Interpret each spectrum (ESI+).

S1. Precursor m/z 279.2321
strong (>30%): 67.0552 [C5H7+] 81.0707 [C6H9+ loss of C12H22O2] 95.0861 [C7H11+ loss of C11H20O2] 109.1016 [C8H13+ loss of C10H18O2] 279.2321 [precursor]
medium (5-30%): 55.0551 [C4H7+] 69.0706 [C5H9+] 93.0704 [C7H9+ loss of C11H22O2] 107.0859 [C8H11+ loss of C10H20O2] 121.1013 [C9H13+ loss of C9H18O2] 123.1169 [C9H15+ loss of C9H16O2] 131.0854 [C10H11+ loss of C8H20O2] 135.1170 [C10H15+ loss of C8H16O2] 137.1326 [C10H17+ loss of C8H14O2] 149.0234
weak (<5%): 79.0549 [C6H7+] 83.0863 [C6H11+ loss of C12H20O2] 97.1014 133.1021 149.1324 151.1485 173.1330 195.1378 209.1536 223.1699 261.2205
-> Ion formula C18H31O2+; adduct and structure open. Confidence 1.00. Collision energy 27.5.

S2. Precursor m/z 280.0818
strong (>30%): 132.0446 [C8H6NO+ loss of C5H8O5] 146.0602 [C9H8NO+ loss of C4H6O5] 216.0657 [C12H10NO3+ loss of CH2O2 + H2O]
medium (5-30%): 170.0601 [C11H8NO+ loss of C2H6O5] 174.0551 [C10H8NO2+ loss of C3H6O4] 198.0552 [C12H8NO2+ loss of CH6O4] 234.0763 [C12H12NO4+ loss of CH2O2] 244.0607 [C13H10NO4+ loss of 2 H2O] 262.0712 [C13H12NO5+ loss of H2O]
weak (<5%): 133.0523 158.0596 172.0762 272.1036 280.0812 [precursor]
-> C13H14NO6+; most likely C13H13NO6 as [M+H]+. No structure assigned. Confidence 0.96. Collision energy 27.5.
Possible structures for C13H13NO6 [M+H]+ (probability): 2-(1-hydroxy-3-oxo-1H-isoindol-2-yl)pentanedioic acid, O=C(O)CCC(C(=O)O)N1C(=O)c2ccccc2C1O (0.11); other (0.89)

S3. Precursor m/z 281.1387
strong (>30%): 91.0549 [C7H7+ loss of C8H14O5] 105.0705 [C8H9+ loss of C7H12O5] 107.0497 [C7H7O+ loss of C8H14O4] 119.0861 [C9H11+ loss of C6H10O5] 133.1012 [C10H13+ loss of C5H8O5] 161.0961 [C11H13O+ loss of C4H8O4] 281.1389 [precursor]
medium (5-30%): 57.0345 [C3H5O+] 67.0552 [C5H7+] 79.0549 [C6H7+] 81.0707 [C6H9+] 83.0497 [C5H7O+ loss of C10H14O4] 95.0498 [C6H7O+ loss of C9H14O4] 105.0339 [C7H5O+ loss of C8H16O4] 117.0701 [C9H9+ loss of C6H12O5] 133.0647 [C9H9O+ loss of C6H12O4] 143.0857 [C11H11+ loss of C4H10O5] 145.0651 [C10H9O+ loss of C5H12O4] 147.0805 [C10H11O+ loss of C5H10O4] 171.0801 [C12H11O+ loss of C3H10O4] 189.0911 [C12H13O2+ loss of C3H8O3] 222.0844 234.9204 263.1289 [C15H19O4+ loss of H2O]
weak (<5%): 69.0707 71.0499 [C4H7O+] 82.0742 93.0343 [C6H5O+ loss of C9H16O4] 95.0860 [C7H11+ loss of C8H10O5] 119.0502 [C8H7O+ loss of C7H14O4] 121.0287 [C7H5O2+ loss of C8H16O3] 121.0662 123.0441 128.0624 129.0704 [C10H9+ loss of C5H12O5] 166.9918
-> Ion formula C15H21O5+; adduct and structure open. Confidence 1.00. Collision energy 27.5.

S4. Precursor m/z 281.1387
strong (>30%): 209.0809 [C11H13O4+ loss of C4H8O] 281.1380 [precursor]
medium (5-30%): 67.0551 [C5H7+] 79.0547 [C6H7+] 81.0706 [C6H9+] 95.0862 [C7H11+ loss of C8H10O5] 107.0858 [C8H11+ loss of C7H10O5] 123.0802 [C8H11O+ loss of C7H10O4] 133.1010 [C10H13+ loss of C5H8O5] 135.0805 [C9H11O+ loss of C6H10O4] 137.0595 [C8H9O2+ loss of C7H12O3] 189.0910 [C12H13O2+ loss of C3H8O3] 191.0704 [C11H11O3+ loss of C4H10O2] 203.1065 [C13H15O2+ loss of C2H6O3] 207.1015 [C12H15O3+ loss of C3H6O2] 239.1432 249.1124 [C14H17O4+ loss of CH4O] 263.2003
weak (<5%): 55.0552 69.0706 71.0863 83.0862 [C6H11+ loss of C9H10O5] 91.0549 93.0702 [C7H9+ loss of C8H12O5] 105.0701 [C8H9+ loss of C7H12O5] 119.0855 [C9H11+ loss of C6H10O5] 147.1165 161.0965 167.0704 179.0701 [C10H11O3+ loss of C5H10O2] 197.0963 221.1168 [C13H17O3+ loss of C2H4O2] 231.1012 239.1066
-> Ion formula C15H21O5+; adduct and structure open. Confidence 0.99. Collision energy 27.5.

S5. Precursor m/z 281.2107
strong (>30%): 165.1277 [C11H17O+ loss of C6H12O2] 234.9219 263.2000 281.2126 [precursor]
medium (5-30%): 55.0552 [C4H7+] 67.0551 [C5H7+] 69.0341 [C4H5O+] 69.0708 [C5H9+] 81.0344 [C5H5O+] 81.0705 [C6H9+] 83.0496 [C5H7O+ loss of C12H22O2] 83.0864 [C6H11+ loss of C11H18O3] 85.1016 [C6H13+ loss of C11H16O3] 91.0547 [C7H7+ loss of C10H22O3] 93.0702 [C7H9+ loss of C10H20O3] 95.0498 [C6H7O+ loss of C11H22O2] 95.0860 [C7H11+ loss of C10H18O3] 105.0703 [C8H9+ loss of C9H20O3] 107.0860 [C8H11+ loss of C9H18O3] 113.0967 [C7H13O+ loss of C10H16O2] 119.0861 [C9H11+ loss of C8H18O3] 133.1012 [C10H13+ loss of C7H16O3] 135.0804 [C9H11O+ loss of C8H18O2] 147.1169 [C11H15+ loss of C6H14O3] 151.1120 [C10H15O+ loss of C7H14O2] 192.9130 216.9108
-> Ion formula C17H29O3+; adduct and structure open. Confidence 0.98. Collision energy 27.5.
Possible structures for C17H28O3 [M+H]+ (probability): 7-(5-hexylfuran-2-yl)heptanoic acid, CCCCCCc1ccc(CCCCCCC(=O)O)o1 (in silico) (0.13); 5-Pentyl-2-furanoctanoic acid, CCCCCc1ccc(CCCCCCCC(=O)O)o1 (0.05); other (0.82)

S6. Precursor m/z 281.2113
strong (>30%): 67.0552 [C5H7+] 81.0707 [C6H9+] 95.0862 [C7H11+ loss of C10H18O3] 263.2010 [C17H27O2+ loss of H2O] 281.2119 [precursor]
medium (5-30%): 55.0188 [C3H3O+] 55.0553 [C4H7+] 57.0344 [C3H5O+] 69.0707 [C5H9+] 71.0863 [C5H11+] 79.0550 [C6H7+] 81.0343 [C5H5O+] 83.0499 [C5H7O+ loss of C12H22O2] 83.0863 [C6H11+ loss of C11H18O3] 91.0548 [C7H7+ loss of C10H22O3] 93.0705 [C7H9+ loss of C10H20O3] 95.0495 [C6H7O+ loss of C11H22O2] 97.0654 [C6H9O+ loss of C11H20O2] 99.0811 [C6H11O+ loss of C11H18O2] 105.0704 [C8H9+ loss of C9H20O3] 107.0495 [C7H7O+ loss of C10H22O2] 107.0860 [C8H11+ loss of C9H18O3] 109.1015 [C8H13+ loss of C9H16O3] 111.0445 [C6H7O2+ loss of C11H22O] 119.0861 [C9H11+ loss of C8H18O3] 123.0807 [C8H11O+ loss of C9H18O2] 133.1014 [C10H13+ loss of C7H16O3] 135.1173 [C10H15+ loss of C7H14O3] 143.0859 [C11H11+ loss of C6H18O3] 145.1011 [C11H13+ loss of C6H16O3] 147.1169 [C11H15+ loss of C6H14O3] 151.1118 [C10H15O+ loss of C7H14O2] 169.1222 [C10H17O2+ loss of C7H12O] 171.1171 181.1226 [C11H17O2+ loss of C6H12O] 245.1899 [C17H25O+ loss of 2 H2O]
-> Ion formula C17H29O3+; adduct and structure open. Confidence 1.00. Collision energy 27.5.

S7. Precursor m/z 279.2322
strong (>30%): 67.0552 [C5H7+] 81.0707 [C6H9+ loss of C12H22O2] 95.0862 [C7H11+ loss of C11H20O2] 109.1017 [C8H13+ loss of C10H18O2] 149.0236 279.2318 [precursor]
medium (5-30%): 55.0552 [C4H7+] 57.0709 [C4H9+] 69.0707 [C5H9+] 79.0550 [C6H7+] 83.0862 [C6H11+ loss of C12H20O2] 85.1018 [C6H13+ loss of C12H18O2] 93.0706 [C7H9+ loss of C11H22O2] 97.1018 [C7H13+ loss of C11H18O2] 107.0861 [C8H11+ loss of C10H20O2] 113.0966 [C7H13O+ loss of C11H18O] 121.1015 [C9H13+ loss of C9H18O2] 123.1172 [C9H15+ loss of C9H16O2] 133.1013 [C10H13+ loss of C8H18O2]
weak (<5%): 105.0702 135.1172 137.1330 147.1172 149.1326 155.1070 261.2212 [C18H29O+ loss of H2O]
-> Ion formula C18H31O2+; adduct and structure open. Confidence 1.00. Collision energy 27.5.

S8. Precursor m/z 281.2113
strong (>30%): 55.0552 [C4H7+] 83.0862 [C6H11+ loss of C11H18O3] 133.1014 [C10H13+ loss of C7H16O3] 135.1170 [C10H15+ loss of C7H14O3] 263.2007 [C17H27O2+ loss of H2O]
medium (5-30%): 55.0187 [C3H3O+] 67.0551 [C5H7+] 69.0708 [C5H9+] 79.0549 [C6H7+] 81.0342 [C5H5O+] 81.0707 [C6H9+] 91.0547 [C7H7+ loss of C10H22O3] 93.0705 [C7H9+ loss of C10H20O3] 95.0497 [C6H7O+ loss of C11H22O2] 95.0861 [C7H11+ loss of C10H18O3] 105.0705 [C8H9+ loss of C9H20O3] 107.0862 [C8H11+ loss of C9H18O3] 109.1015 [C8H13+ loss of C9H16O3] 111.0810 [C7H11O+ loss of C10H18O2] 119.0860 [C9H11+ loss of C8H18O3] 121.1016 [C9H13+ loss of C8H16O3] 137.0964 [C9H13O+ loss of C8H16O2] 139.1120 [C9H15O+ loss of C8H14O2] 151.1119 [C10H15O+ loss of C7H14O2] 153.1274 [C10H17O+ loss of C7H12O2] 161.0956 165.1281 [C11H17O+ loss of C6H12O2] 245.1900 [C17H25O+ loss of 2 H2O] 281.2121 [precursor]
weak (<5%): 97.0653 109.0649 129.0911 135.0804 147.1171 179.1066 [C11H15O2+ loss of C6H14O] 179.1438
-> Ion formula C17H29O3+; adduct and structure open. Confidence 1.00. Collision energy 27.5.

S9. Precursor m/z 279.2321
strong (>30%): 67.0551 [C5H7+] 81.0707 [C6H9+ loss of C12H22O2] 95.0861 [C7H11+ loss of C11H20O2] 109.1016 [C8H13+ loss of C10H18O2] 279.2319 [precursor]
medium (5-30%): 55.0551 [C4H7+] 57.0710 69.0708 [C5H9+] 79.0549 [C6H7+] 83.0863 [C6H11+ loss of C12H20O2] 93.0704 [C7H9+ loss of C11H22O2] 97.0654 [C6H9O+ loss of C12H22O] 107.0859 [C8H11+ loss of C10H20O2] 121.1012 [C9H13+ loss of C9H18O2] 123.1170 [C9H15+ loss of C9H16O2] 133.1014 [C10H13+ loss of C8H18O2] 135.1171 [C10H15+ loss of C8H16O2] 261.2211 [C18H29O+ loss of H2O]
weak (<5%): 55.0189 [C3H3O+] 71.0860 [C5H11+] 83.0495 85.0651 [C5H9O+ loss of C13H22O] 85.1018 [C6H13+ loss of C12H18O2] 91.0548 [C7H7+ loss of C11H24O2] 97.1016 [C7H13+ loss of C11H18O2] 119.0857 [C9H11+ loss of C9H20O2] 131.0860 137.1326 [C10H17+ loss of C8H14O2] 139.1118 149.1325 [C11H17+ loss of C7H14O2] 153.1273 159.1172 187.1481 243.2097
-> Ion formula C18H31O2+; adduct and structure open. Confidence 1.00. Collision energy 27.5.

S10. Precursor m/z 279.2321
strong (>30%): 67.0551 [C5H7+] 81.0707 [C6H9+ loss of C12H22O2] 85.1019 [C6H13+ loss of C12H18O2] 95.0861 [C7H11+ loss of C11H20O2] 109.1016 [C8H13+ loss of C10H18O2] 113.0601 [C6H9O2+ loss of C12H22] 113.0964 [C7H13O+ loss of C11H18O] 133.1014 [C10H13+ loss of C8H18O2] 149.0234 279.2321 [precursor]
medium (5-30%): 55.0553 [C4H7+] 57.0708 [C4H9+] 69.0707 [C5H9+] 79.0550 [C6H7+] 83.0498 [C5H7O+ loss of C13H24O] 83.0864 [C6H11+ loss of C12H20O2] 85.0654 [C5H9O+ loss of C13H22O] 91.0549 [C7H7+ loss of C11H24O2] 93.0703 [C7H9+ loss of C11H22O2] 95.0499 [C6H7O+ loss of C12H24O] 97.0656 [C6H9O+ loss of C12H22O] 105.0701 [C8H9+ loss of C10H22O2] 107.0859 [C8H11+ loss of C10H20O2] 109.0653 [C7H9O+ loss of C11H22O] 119.0861 [C9H11+ loss of C9H20O2] 121.1015 [C9H13+ loss of C9H18O2] 123.1171 [C9H15+ loss of C9H16O2] 131.0858 [C10H11+ loss of C8H20O2] 135.0809 [C9H11O+ loss of C9H20O] 135.1172 [C10H15+ loss of C8H16O2] 137.1336 [C10H17+ loss of C8H14O2] 149.1327 [C11H17+ loss of C7H14O2] 151.1115 [C10H15O+ loss of C8H16O] 232.0660 261.1855 261.2214 [C18H29O+ loss of H2O]
-> Ion formula C18H31O2+; adduct and structure open. Confidence 1.00. Collision energy 27.5.

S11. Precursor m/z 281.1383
strong (>30%): 69.0343 [C4H5O+] 107.0860 [C8H11+ loss of C7H10O5] 135.0806 [C9H11O+ loss of C6H10O4]
medium (5-30%): 55.0551 [C4H7+] 57.0345 [C3H5O+] 61.0293 [C2H5O2+] 81.0341 [C5H5O+] 83.0498 [C5H7O+ loss of C10H14O4] 85.0292 [C4H5O2+ loss of C11H16O3] 91.0394 [C3H7O3+ loss of C12H14O2] 111.0443 [C6H7O2+ loss of C9H14O3] 119.0858 [C9H11+ loss of C6H10O5] 129.0549 [C6H9O3+ loss of C9H12O2] 147.0649 [C6H11O4+ loss of C9H10O]
weak (<5%): 91.0547 99.0445 281.1381 [precursor]
-> Ion formula C15H21O5+; adduct and structure open. Confidence 1.00. Collision energy 27.5.
Possible structures for C15H22O6 [M+H-H2O]+ (probability): Cc1ccc(C2OC(CO)C(O)C(C(O)CO)O2)cc1C (0.27); Cc1ccc(C2OCC(O)C(C(O)C(O)CO)O2)cc1C (0.09); Cc1ccc(C2OCC(O)C(C(O)C(O)CO)O2)c(C)c1 (0.07); other (0.57)

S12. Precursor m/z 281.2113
strong (>30%): 81.0708 [C6H9+] 83.0863 [C6H11+ loss of C11H18O3] 93.0706 [C7H9+ loss of C10H20O3] 111.0445 [C6H7O2+ loss of C11H22O] 121.1014 [C9H13+ loss of C8H16O3] 163.1118 [C11H15O+ loss of C6H14O2] 181.1216 263.2008 [C17H27O2+ loss of H2O]
medium (5-30%): 55.0187 [C3H3O+] 55.0553 [C4H7+] 57.0709 [C4H9+] 67.0549 [C5H7+] 69.0707 [C5H9+] 71.0499 [C4H7O+] 79.0549 [C6H7+] 83.0497 [C5H7O+ loss of C12H22O2] 85.0290 [C4H5O2+ loss of C13H24O] 91.0544 [C7H7+ loss of C10H22O3] 95.0862 [C7H11+ loss of C10H18O3] 98.9845 99.0444 [C5H7O2+ loss of C12H22O] 101.0237 [C4H5O3+ loss of C13H24] 105.0700 [C8H9+ loss of C9H20O3] 107.0859 [C8H11+ loss of C9H18O3] 119.0857 [C9H11+ loss of C8H18O3] 121.0651 [C8H9O+ loss of C9H20O2] 123.0806 [C8H11O+ loss of C9H18O2] 133.1014 [C10H13+ loss of C7H16O3] 135.1171 [C10H15+ loss of C7H14O3] 137.0965 [C9H13O+ loss of C8H16O2] 145.1014 [C11H13+ loss of C6H16O3] 153.1276 [C10H17O+ loss of C7H12O2] 169.0255 222.0832 234.9212 281.2115 [precursor]
-> Ion formula C17H29O3+; adduct and structure open. Confidence 0.97. Collision energy 27.5.

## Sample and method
Source given for the study: Selaginella moellendorffii
MS platform: Q Exactive
Project: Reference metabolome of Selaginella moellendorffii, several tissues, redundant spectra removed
